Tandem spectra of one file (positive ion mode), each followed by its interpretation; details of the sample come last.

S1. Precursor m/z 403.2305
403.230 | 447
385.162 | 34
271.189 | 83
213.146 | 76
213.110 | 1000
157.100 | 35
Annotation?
Ion C18H36NaO8+, likely [2M+Na]+ of C9H18O4; structure open. Likely class: Carboxylic acids and derivatives. Another ion of the same compound would help confirm this. Retention 418 s.
Fragment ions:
  403.230 = C18H36NaO8+ precursor
  271.189 = C13H28NaO4+
  213.146 = C10H22NaO3+
  213.110 = C9H18NaO4+

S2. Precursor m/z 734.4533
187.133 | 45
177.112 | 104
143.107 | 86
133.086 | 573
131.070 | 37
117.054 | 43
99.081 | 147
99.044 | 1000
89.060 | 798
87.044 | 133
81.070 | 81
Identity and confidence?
Ion C33H68NO16+, likely [M+NH4]+ of C33H64O16; structure open. Retention 419 s.
Fragment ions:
  187.133 = C10H19O3+
  177.112 = C8H17O4+
  143.107 = C8H15O2+
  133.086 = C6H13O3+
  117.054 = C5H9O3+
  99.081 = C6H11O+
  99.044 = C5H7O2+
  89.060 = C4H9O2+
  87.044 = C4H7O2+
  81.070 = C6H9+

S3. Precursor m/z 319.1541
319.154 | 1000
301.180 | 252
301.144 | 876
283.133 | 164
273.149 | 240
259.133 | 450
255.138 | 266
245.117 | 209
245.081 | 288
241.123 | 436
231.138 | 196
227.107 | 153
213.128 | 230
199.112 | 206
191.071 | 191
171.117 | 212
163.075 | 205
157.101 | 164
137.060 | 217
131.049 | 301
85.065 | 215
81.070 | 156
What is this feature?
The ion is C18H23O5+. Retention 420 s.
Fragment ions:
  319.154 = C18H23O5+ precursor
  301.144 = C18H21O4+ loss of H2O
  283.133 = C18H19O3+ loss of 2 H2O
  273.149 = C17H21O3+ loss of CH2O2
  259.133 = C16H19O3+ loss of C2H4O2
  255.138 = C17H19O2+ loss of CH2O2 + H2O
  245.117 = C15H17O3+ loss of C3H6O2
  245.081 = C14H13O4+ loss of C4H10O
  241.123 = C16H17O2+ loss of C2H6O3
  231.138 = C15H19O2+ loss of C3H4O3
  227.107 = C15H15O2+ loss of C3H8O3
  213.128 = C15H17O+
  199.112 = C14H15O+
  191.071 = C11H11O3+
  171.117 = C13H15+
  163.075 = C10H11O2+
  157.101 = C12H13+
  137.060 = C8H9O2+
  131.049 = C9H7O+
  85.065 = C5H9O+
  81.070 = C6H9+

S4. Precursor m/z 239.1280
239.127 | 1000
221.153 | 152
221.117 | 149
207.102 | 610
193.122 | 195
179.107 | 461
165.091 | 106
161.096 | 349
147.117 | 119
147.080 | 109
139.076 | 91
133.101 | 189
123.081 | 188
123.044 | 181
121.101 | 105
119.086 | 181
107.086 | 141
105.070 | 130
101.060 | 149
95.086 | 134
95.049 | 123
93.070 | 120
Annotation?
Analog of Methyl jasmonate (CCC=CCC1C(=O)CCC1CC(=O)OC); mass difference +13.9793, +O -H2. (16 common, 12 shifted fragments) Ion C13H19O4+, neutral C13H18O4. The scaffold is a hypothesis. Retention 421 s.
Fragment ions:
  239.127 = C13H19O4+ precursor
  221.117 = C13H17O3+ loss of H2O
  207.102 = C12H15O3+ loss of CH4O
  193.122 = C12H17O2+ loss of CH2O2
  179.107 = C11H15O2+ loss of C2H4O2
  165.091 = C10H13O2+ loss of C3H6O2
  161.096 = C11H13O+ loss of C2H6O3
  147.117 = C11H15+ loss of C2H4O4
  147.080 = C10H11O+ loss of C3H8O3
  133.101 = C10H13+
  123.081 = C8H11O+
  123.044 = C7H7O2+
  121.101 = C9H13+
  119.086 = C9H11+
  107.086 = C8H11+
  105.070 = C8H9+
  95.086 = C7H11+
  95.049 = C6H7O+
  93.070 = C7H9+

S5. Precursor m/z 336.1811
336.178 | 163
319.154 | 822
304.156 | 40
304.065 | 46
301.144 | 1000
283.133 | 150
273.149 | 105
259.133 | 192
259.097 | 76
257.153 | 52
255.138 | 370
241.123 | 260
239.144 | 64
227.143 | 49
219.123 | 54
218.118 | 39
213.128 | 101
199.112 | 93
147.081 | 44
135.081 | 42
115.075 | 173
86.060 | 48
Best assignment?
Ion C18H26NO5+, likely [M+NH4]+ of C18H22O5; structure open. Retention 423 s.
Fragment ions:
  336.178 = C18H26NO5+ precursor
  319.154 = C18H23O5+ loss of NH3
  301.144 = C18H21O4+ loss of H2O + NH3
  283.133 = C18H19O3+ loss of 2 H2O + NH3
  273.149 = C17H21O3+ loss of CH5NO2
  259.133 = C16H19O3+ loss of C2H7NO2
  259.097 = C15H15O4+ loss of C3H11NO
  257.153 = C17H21O2+ loss of CH5NO3
  255.138 = C17H19O2+ loss of CH7NO3
  241.123 = C16H17O2+ loss of C2H9NO3
  239.144 = C17H19O+ loss of CH7NO4
  227.143 = C16H19O+
  219.123 = C10H19O5+
  213.128 = C15H17O+
  199.112 = C14H15O+
  147.081 = C10H11O+
  135.081 = C9H11O+
  115.075 = C6H11O2+

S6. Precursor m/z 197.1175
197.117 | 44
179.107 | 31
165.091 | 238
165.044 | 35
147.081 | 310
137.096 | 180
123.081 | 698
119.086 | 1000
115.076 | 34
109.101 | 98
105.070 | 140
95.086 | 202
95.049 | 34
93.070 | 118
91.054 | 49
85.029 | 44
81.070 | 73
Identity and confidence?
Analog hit: Methyl jasmonate | CCC=CCC1C(=O)CCC1CC(=O)OC | [M+H]+ | delta -28.0313 | -C2H4. 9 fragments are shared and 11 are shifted. So [M+H]+ of C11H16O3. Treat the relationship as a lead only. Retention 426 s.
Fragment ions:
  197.117 = C11H17O3+ precursor
  179.107 = C11H15O2+ loss of H2O
  165.091 = C10H13O2+ loss of CH4O
  147.081 = C10H11O+ loss of CH6O2
  137.096 = C9H13O+ loss of C2H4O2
  123.081 = C8H11O+ loss of C3H6O2
  119.086 = C9H11+ loss of C2H6O3
  109.101 = C8H13+ loss of C3H4O3
  105.070 = C8H9+ loss of C3H8O3
  95.086 = C7H11+
  95.049 = C6H7O+
  93.070 = C7H9+
  91.054 = C7H7+
  81.070 = C6H9+

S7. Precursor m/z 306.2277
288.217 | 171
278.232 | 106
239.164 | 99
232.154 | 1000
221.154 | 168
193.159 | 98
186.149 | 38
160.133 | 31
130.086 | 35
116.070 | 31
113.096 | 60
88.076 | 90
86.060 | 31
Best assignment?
The ion is C15H32NO5+. Retention 432 s.
Fragment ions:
  288.217 = C15H30NO4+ loss of H2O
  278.232 = C14H32NO4+ loss of CO
  239.164 = C14H23O3+ loss of CH9NO2
  232.154 = C11H22NO4+ loss of C4H10O
  221.154 = C14H21O2+ loss of CH11NO3
  193.159 = C13H21O+
  113.096 = C7H13O+
  88.076 = C4H10NO+

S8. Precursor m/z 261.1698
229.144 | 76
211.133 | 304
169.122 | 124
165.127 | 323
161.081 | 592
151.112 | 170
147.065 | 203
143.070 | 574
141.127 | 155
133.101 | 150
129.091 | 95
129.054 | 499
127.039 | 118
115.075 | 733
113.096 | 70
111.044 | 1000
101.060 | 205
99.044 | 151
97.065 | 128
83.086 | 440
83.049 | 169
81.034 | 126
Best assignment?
Ion C13H25O5+, likely [M+H]+ of C13H24O5; structure open. Retention 434 s.
Candidates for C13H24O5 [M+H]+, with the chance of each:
  6-O-(6-hydroxyhexyl) 1-O-methyl hexanedioate, COC(=O)CCCCC(=O)OCCCCCCO 10%
  something else 90%
Fragment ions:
  229.144 = C12H21O4+ loss of CH4O
  211.133 = C12H19O3+ loss of CH6O2
  169.122 = C10H17O2+ loss of C3H8O3
  165.127 = C11H17O+ loss of C2H8O4
  161.081 = C7H13O4+
  151.112 = C10H15O+
  147.065 = C6H11O4+
  143.070 = C7H11O3+
  141.127 = C9H17O+
  133.101 = C10H13+
  129.091 = C7H13O2+
  129.054 = C6H9O3+
  127.039 = C6H7O3+
  115.075 = C6H11O2+
  113.096 = C7H13O+
  111.044 = C6H7O2+
  101.060 = C5H9O2+
  99.044 = C5H7O2+
  97.065 = C6H9O+
  83.086 = C6H11+
  83.049 = C5H7O+
  81.034 = C5H5O+

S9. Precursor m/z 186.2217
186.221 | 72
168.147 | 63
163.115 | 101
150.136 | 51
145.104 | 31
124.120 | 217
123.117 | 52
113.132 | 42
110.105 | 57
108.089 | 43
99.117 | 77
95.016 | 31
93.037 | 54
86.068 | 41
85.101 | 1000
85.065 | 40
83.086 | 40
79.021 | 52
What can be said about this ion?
The ion is C12H28N+. Likely class: Organonitrogen compounds. Retention 435 s.
Fragment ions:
  186.221 = C12H28N+ precursor
  113.132 = C8H17+ loss of C4H11N
  99.117 = C7H15+ loss of C5H13N
  85.101 = C6H13+

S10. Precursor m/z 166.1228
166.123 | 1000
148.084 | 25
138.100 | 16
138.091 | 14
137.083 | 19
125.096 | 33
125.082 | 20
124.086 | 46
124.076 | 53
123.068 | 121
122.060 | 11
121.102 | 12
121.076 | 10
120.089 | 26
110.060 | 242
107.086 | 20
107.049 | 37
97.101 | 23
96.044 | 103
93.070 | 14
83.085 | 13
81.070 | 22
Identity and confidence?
The ion is C10H16NO+. Retention 436 s.
Fragment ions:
  166.123 = C10H16NO+ precursor
  138.091 = C8H12NO+ loss of C2H4
  125.096 = C8H13O+ loss of C2H3N
  124.076 = C7H10NO+ loss of C3H6
  123.068 = C7H9NO+•
  122.060 = C7H8NO+ loss of C3H8
  121.102 = C9H13+ loss of CH3NO
  110.060 = C6H8NO+ loss of C4H8
  107.086 = C8H11+ loss of C2H5NO
  107.049 = C7H7O+ loss of C3H9N
  97.101 = C7H13+ loss of C3H3NO
  96.044 = C5H6NO+ loss of C5H10
  93.070 = C7H9+ loss of C3H7NO
  83.085 = C6H11+ loss of C4H5NO
  81.070 = C6H9+ loss of C4H7NO

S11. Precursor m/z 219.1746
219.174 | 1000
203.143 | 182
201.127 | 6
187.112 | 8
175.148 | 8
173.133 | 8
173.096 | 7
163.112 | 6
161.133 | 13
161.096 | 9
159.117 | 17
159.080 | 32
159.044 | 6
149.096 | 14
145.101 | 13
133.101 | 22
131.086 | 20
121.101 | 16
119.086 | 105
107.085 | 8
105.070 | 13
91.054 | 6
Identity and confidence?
The ion is C15H23O+. Likely class: Benzene and substituted derivatives. Retention 436 s.
Fragment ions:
  219.174 = C15H23O+ precursor
  203.143 = C14H19O+ loss of CH4
  175.148 = C13H19+ loss of C2H4O
  173.133 = C13H17+ loss of C2H6O
  161.133 = C12H17+ loss of C3H6O
  161.096 = C11H13O+ loss of C4H10
  159.117 = C12H15+ loss of C3H8O
  149.096 = C10H13O+ loss of C5H10
  145.101 = C11H13+ loss of C4H10O
  133.101 = C10H13+ loss of C5H10O
  131.086 = C10H11+ loss of C5H12O
  121.101 = C9H13+ loss of C6H10O
  119.086 = C9H11+
  107.085 = C8H11+
  105.070 = C8H9+

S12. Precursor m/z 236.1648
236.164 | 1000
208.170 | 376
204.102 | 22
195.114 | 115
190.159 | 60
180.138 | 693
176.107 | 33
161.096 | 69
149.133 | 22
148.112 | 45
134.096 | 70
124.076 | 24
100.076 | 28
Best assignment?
The ion is C14H22NO2+. Retention 437 s.
Fragment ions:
  236.164 = C14H22NO2+ precursor
  208.170 = C13H22NO+ loss of CO
  190.159 = C13H20N+ loss of CH2O2
  180.138 = C11H18NO+ loss of C3H4O
  176.107 = C11H14NO+ loss of C3H8O
  161.096 = C11H13O+ loss of C3H9NO
  148.112 = C10H14N+ loss of C4H8O2
  134.096 = C9H12N+
  100.076 = C5H10NO+

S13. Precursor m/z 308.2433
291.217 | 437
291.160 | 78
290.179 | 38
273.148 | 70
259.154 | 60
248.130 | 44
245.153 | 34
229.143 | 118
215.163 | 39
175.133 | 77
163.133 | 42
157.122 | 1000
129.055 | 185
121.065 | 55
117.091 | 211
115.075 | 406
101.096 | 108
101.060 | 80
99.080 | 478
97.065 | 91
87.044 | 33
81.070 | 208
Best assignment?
Ion C15H34NO5+, likely [M+NH4]+ of C15H30O5; structure open. Retention 445 s.
Fragment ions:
  291.217 = C15H31O5+ loss of NH3
  175.133 = C9H19O3+
  163.133 = C8H19O3+
  157.122 = C9H17O2+
  129.055 = C6H9O3+
  121.065 = C8H9O+
  117.091 = C6H13O2+
  115.075 = C6H11O2+
  101.096 = C6H13O+
  101.060 = C5H9O2+
  99.080 = C6H11O+
  97.065 = C6H9O+
  81.070 = C6H9+

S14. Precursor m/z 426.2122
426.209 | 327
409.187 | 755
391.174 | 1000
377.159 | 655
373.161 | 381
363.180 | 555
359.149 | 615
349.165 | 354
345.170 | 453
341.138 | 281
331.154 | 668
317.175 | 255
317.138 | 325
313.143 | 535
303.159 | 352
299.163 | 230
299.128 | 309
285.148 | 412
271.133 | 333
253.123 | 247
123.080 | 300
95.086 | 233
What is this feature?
Ion C21H32NO8+, likely [M+NH4]+ of C21H28O8; structure open. Retention 448 s.
Fragment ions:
  426.209 = C21H32NO8+ precursor
  391.174 = C21H27O7+ loss of H2O + NH3
  377.159 = C20H25O7+ loss of CH7NO
  363.180 = C20H27O6+ loss of CH5NO2
  359.149 = C20H23O6+ loss of CH9NO2
  349.165 = C19H25O6+ loss of C2H7NO2
  345.170 = C20H25O5+ loss of CH7NO3
  341.138 = C20H21O5+ loss of CH11NO3
  331.154 = C19H23O5+ loss of C2H9NO3
  317.175 = C19H25O4+
  317.138 = C18H21O5+
  313.143 = C19H21O4+
  303.159 = C18H23O4+
  299.163 = C19H23O3+
  299.128 = C18H19O4+
  285.148 = C18H21O3+
  123.080 = C8H11O+
  95.086 = C7H11+

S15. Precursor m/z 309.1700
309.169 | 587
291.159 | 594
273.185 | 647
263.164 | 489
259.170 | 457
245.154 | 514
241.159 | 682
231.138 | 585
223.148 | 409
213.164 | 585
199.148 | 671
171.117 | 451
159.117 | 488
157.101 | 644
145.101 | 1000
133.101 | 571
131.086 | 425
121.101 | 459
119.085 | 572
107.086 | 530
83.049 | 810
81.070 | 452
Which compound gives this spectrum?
The ion is C17H25O5+. Retention 453 s.
Fragment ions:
  309.169 = C17H25O5+ precursor
  291.159 = C17H23O4+ loss of H2O
  263.164 = C16H23O3+ loss of CH2O2
  245.154 = C16H21O2+ loss of CH2O2 + H2O
  231.138 = C15H19O2+ loss of C2H6O3
  213.164 = C16H21+ loss of CH4O5
  199.148 = C15H19+
  171.117 = C13H15+
  159.117 = C12H15+
  157.101 = C12H13+
  145.101 = C11H13+
  133.101 = C10H13+
  131.086 = C10H11+
  121.101 = C9H13+
  119.085 = C9H11+
  107.086 = C8H11+
  83.049 = C5H7O+
  81.070 = C6H9+

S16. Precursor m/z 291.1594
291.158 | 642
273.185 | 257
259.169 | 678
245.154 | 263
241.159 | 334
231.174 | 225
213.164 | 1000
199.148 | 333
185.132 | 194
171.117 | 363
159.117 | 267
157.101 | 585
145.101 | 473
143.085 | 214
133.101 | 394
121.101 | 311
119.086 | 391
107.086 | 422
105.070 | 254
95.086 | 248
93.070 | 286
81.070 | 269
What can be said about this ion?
The ion is C17H23O4+. Retention 454 s.
Fragment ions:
  291.158 = C17H23O4+ precursor
  245.154 = C16H21O2+ loss of CH2O2
  213.164 = C16H21+ loss of CH2O4
  199.148 = C15H19+ loss of C2H4O4
  185.132 = C14H17+
  171.117 = C13H15+
  159.117 = C12H15+
  157.101 = C12H13+
  145.101 = C11H13+
  143.085 = C11H11+
  133.101 = C10H13+
  121.101 = C9H13+
  119.086 = C9H11+
  107.086 = C8H11+
  105.070 = C8H9+
  95.086 = C7H11+
  93.070 = C7H9+
  81.070 = C6H9+

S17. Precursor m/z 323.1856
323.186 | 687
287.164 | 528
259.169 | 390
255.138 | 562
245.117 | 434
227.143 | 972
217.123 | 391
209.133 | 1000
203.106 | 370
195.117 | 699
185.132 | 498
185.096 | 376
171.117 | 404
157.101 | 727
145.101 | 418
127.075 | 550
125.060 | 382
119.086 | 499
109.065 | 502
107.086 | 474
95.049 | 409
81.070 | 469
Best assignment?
The ion is C18H27O5+. Retention 455 s.
Fragment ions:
  323.186 = C18H27O5+ precursor
  287.164 = C18H23O3+ loss of 2 H2O
  259.169 = C17H23O2+ loss of CH2O2 + H2O
  255.138 = C17H19O2+ loss of CH8O3
  245.117 = C15H17O3+ loss of C3H10O2
  227.143 = C16H19O+ loss of C2H8O4
  217.123 = C14H17O2+
  209.133 = C16H17+
  203.106 = C13H15O2+
  195.117 = C15H15+
  185.132 = C14H17+
  171.117 = C13H15+
  157.101 = C12H13+
  145.101 = C11H13+
  127.075 = C7H11O2+
  125.060 = C7H9O2+
  119.086 = C9H11+
  109.065 = C7H9O+
  107.086 = C8H11+
  95.049 = C6H7O+
  81.070 = C6H9+

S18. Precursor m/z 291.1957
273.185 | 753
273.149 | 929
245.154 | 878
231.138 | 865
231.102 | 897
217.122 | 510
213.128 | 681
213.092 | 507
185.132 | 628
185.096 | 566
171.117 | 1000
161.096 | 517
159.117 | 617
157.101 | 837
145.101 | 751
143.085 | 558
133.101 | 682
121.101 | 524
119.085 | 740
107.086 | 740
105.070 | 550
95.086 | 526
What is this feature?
The ion is C18H27O3+. Retention 456 s.
Fragment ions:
  273.185 = C18H25O2+ loss of H2O
  245.154 = C16H21O2+ loss of C2H6O
  231.138 = C15H19O2+ loss of C3H8O
  217.122 = C14H17O2+ loss of C4H10O
  213.128 = C15H17O+ loss of C3H10O2
  185.132 = C14H17+
  171.117 = C13H15+
  161.096 = C11H13O+
  159.117 = C12H15+
  157.101 = C12H13+
  145.101 = C11H13+
  143.085 = C11H11+
  133.101 = C10H13+
  121.101 = C9H13+
  119.085 = C9H11+
  107.086 = C8H11+
  105.070 = C8H9+
  95.086 = C7H11+

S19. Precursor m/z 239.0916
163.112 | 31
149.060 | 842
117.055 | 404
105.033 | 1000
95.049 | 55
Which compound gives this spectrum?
Ion C12H15O5+, likely [M+H]+ of C12H14O5; structure open. Likely class: Benzene and substituted derivatives. Retention 458 s.
Fragment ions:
  149.060 = C9H9O2+ loss of C3H6O3
  117.055 = C5H9O3+
  105.033 = C7H5O+
  95.049 = C6H7O+

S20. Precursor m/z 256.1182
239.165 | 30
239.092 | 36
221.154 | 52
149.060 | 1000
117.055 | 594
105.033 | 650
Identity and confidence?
The ion is C12H18NO5+. Likely class: Benzene and substituted derivatives. Retention 460 s.
Fragment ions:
  149.060 = C9H9O2+
  117.055 = C5H9O3+
  105.033 = C7H5O+

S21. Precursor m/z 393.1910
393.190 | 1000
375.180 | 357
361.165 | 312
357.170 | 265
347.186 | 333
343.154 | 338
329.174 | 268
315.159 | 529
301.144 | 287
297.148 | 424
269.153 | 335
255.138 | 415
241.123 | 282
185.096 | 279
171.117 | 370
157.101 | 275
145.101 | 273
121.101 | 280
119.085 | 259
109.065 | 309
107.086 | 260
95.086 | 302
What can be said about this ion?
Ion C21H29O7+, likely [M+H]+ of C21H28O7; structure open. Retention 463 s.
Fragment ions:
  393.190 = C21H29O7+ precursor
  375.180 = C21H27O6+ loss of H2O
  361.165 = C20H25O6+ loss of CH4O
  357.170 = C21H25O5+ loss of 2 H2O
  347.186 = C20H27O5+ loss of CH2O2
  343.154 = C20H23O5+ loss of CH6O2
  329.174 = C20H25O4+ loss of CH2O2 + H2O
  315.159 = C19H23O4+ loss of C2H6O3
  301.144 = C18H21O4+ loss of C3H8O3
  297.148 = C19H21O3+ loss of C2H8O4
  269.153 = C18H21O2+
  255.138 = C17H19O2+
  241.123 = C16H17O2+
  185.096 = C13H13O+
  171.117 = C13H15+
  157.101 = C12H13+
  145.101 = C11H13+
  121.101 = C9H13+
  119.085 = C9H11+
  109.065 = C7H9O+
  107.086 = C8H11+
  95.086 = C7H11+

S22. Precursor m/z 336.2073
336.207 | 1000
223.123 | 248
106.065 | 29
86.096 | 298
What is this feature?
The ion is C21H26N3O+. Retention 464 s.
Fragment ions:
  336.207 = C21H26N3O+ precursor
  223.123 = C15H15N2+
  106.065 = C7H8N+
  86.096 = C5H12N+

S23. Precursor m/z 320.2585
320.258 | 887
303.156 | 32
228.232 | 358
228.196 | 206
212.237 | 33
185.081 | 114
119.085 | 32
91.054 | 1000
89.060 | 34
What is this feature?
The ion is C20H34NO2+. Retention 466 s.
Candidates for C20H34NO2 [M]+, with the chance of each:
  C[N+](C)(CCCCCCCCCCC(=O)O)Cc1ccccc1 (in silico) 20%
  something else 80%
Fragment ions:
  320.258 = C20H34NO2+ precursor
  228.232 = C14H30NO+ loss of C6H4O
  228.196 = C13H26NO2+ loss of C7H8
  91.054 = C7H7+

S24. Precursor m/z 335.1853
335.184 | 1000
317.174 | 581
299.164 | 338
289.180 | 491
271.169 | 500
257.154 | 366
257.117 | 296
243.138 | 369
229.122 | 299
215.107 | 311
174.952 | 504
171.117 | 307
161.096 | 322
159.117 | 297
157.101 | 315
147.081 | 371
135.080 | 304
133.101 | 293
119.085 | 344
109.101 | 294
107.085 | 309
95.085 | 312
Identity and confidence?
The ion is C19H27O5+. Retention 466 s.
Fragment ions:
  335.184 = C19H27O5+ precursor
  317.174 = C19H25O4+ loss of H2O
  299.164 = C19H23O3+ loss of 2 H2O
  289.180 = C18H25O3+ loss of CH2O2
  271.169 = C18H23O2+ loss of CH2O2 + H2O
  257.154 = C17H21O2+ loss of C2H6O3
  257.117 = C16H17O3+ loss of C3H10O2
  243.138 = C16H19O2+ loss of C3H8O3
  229.122 = C15H17O2+
  215.107 = C14H15O2+
  171.117 = C13H15+
  161.096 = C11H13O+
  159.117 = C12H15+
  157.101 = C12H13+
  147.081 = C10H11O+
  135.080 = C9H11O+
  133.101 = C10H13+
  119.085 = C9H11+
  109.101 = C8H13+
  107.085 = C8H11+
  95.085 = C7H11+

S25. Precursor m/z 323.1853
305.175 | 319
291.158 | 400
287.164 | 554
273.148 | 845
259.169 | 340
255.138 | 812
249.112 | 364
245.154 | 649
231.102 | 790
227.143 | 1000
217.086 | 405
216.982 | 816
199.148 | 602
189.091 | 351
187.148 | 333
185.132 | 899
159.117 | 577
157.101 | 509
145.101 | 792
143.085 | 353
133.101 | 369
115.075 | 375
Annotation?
Ion C18H27O5+, likely [M+H]+ of C18H26O5; structure open. Retention 479 s.
Fragment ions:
  305.175 = C18H25O4+ loss of H2O
  291.158 = C17H23O4+ loss of CH4O
  287.164 = C18H23O3+ loss of 2 H2O
  273.148 = C17H21O3+ loss of CH6O2
  259.169 = C17H23O2+ loss of CH2O2 + H2O
  255.138 = C17H19O2+ loss of CH8O3
  249.112 = C14H17O4+ loss of C4H10O
  245.154 = C16H21O2+ loss of C2H6O3
  227.143 = C16H19O+ loss of C2H8O4
  199.148 = C15H19+
  189.091 = C12H13O2+
  187.148 = C14H19+
  185.132 = C14H17+
  159.117 = C12H15+
  157.101 = C12H13+
  145.101 = C11H13+
  143.085 = C11H11+
  133.101 = C10H13+
  115.075 = C6H11O2+

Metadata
Source given for the study: environmental samples
MS platform: Q Exactive
Study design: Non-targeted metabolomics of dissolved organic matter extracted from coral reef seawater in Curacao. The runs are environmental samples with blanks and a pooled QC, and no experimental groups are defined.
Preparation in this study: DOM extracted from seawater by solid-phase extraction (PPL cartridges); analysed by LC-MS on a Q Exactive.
Run details: extract: solid-phase extraction (PPL); setting: coral reef; method: Q Exactive LC-MS; material: coral reef seawater dissolved organic matter
Study: DOM - Curacao Coral Reef
